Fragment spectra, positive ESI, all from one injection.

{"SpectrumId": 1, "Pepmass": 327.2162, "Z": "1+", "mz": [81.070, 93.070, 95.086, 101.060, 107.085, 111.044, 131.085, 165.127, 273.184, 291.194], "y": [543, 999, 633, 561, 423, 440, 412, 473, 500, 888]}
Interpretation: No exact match. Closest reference: FA 18:2;O3 ([M+H-H2O]+ 311.2217), shifted by +15.9949 (+O). Ion formula C18H31O5+. The scaffold is a hypothesis. Retention time: 228 s.
Annotated peaks: 291.194 C18H27O3+ (2 H2O lost); 273.184 C18H25O2+ (3 H2O lost); 165.127 C11H17O+; 131.085 C10H11+; 111.044 C6H7O2+; 107.085 C8H11+; 95.086 C7H11+; 93.070 C7H9+; 81.070 C6H9+

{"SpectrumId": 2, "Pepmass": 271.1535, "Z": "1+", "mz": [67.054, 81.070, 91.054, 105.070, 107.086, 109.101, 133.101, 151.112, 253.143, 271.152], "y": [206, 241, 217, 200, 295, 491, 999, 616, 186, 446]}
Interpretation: The ion is C14H23O5+. Retention time: 228 s.
Annotated peaks: 271.152 precursor; 253.143 C14H21O4+ (H2O lost); 151.112 C10H15O+; 133.101 C10H13+; 109.101 C8H13+; 107.086 C8H11+; 105.070 C8H9+; 91.054 C7H7+; 81.070 C6H9+; 67.054 C5H7+

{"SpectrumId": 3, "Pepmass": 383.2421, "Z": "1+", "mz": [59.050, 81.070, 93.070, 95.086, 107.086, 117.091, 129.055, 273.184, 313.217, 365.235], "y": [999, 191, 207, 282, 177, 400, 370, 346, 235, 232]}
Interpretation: Best ion formula, uncertain: C21H35O6+. Retention time: 231 s.
Annotated peaks: 273.184 C18H25O2+; 129.055 C6H9O3+; 117.091 C6H13O2+; 107.086 C8H11+; 95.086 C7H11+; 93.070 C7H9+; 81.070 C6H9+; 59.050 C3H7O+

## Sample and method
Species: Mus musculus
Mass spectrometer: Q Exactive
Study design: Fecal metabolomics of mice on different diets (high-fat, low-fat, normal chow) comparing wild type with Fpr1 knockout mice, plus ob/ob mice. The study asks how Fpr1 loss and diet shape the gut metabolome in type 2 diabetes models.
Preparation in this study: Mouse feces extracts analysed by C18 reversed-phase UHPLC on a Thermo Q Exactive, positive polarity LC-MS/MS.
Material: feces
Medium: high-fat diet
Study: SEED - Fpr1
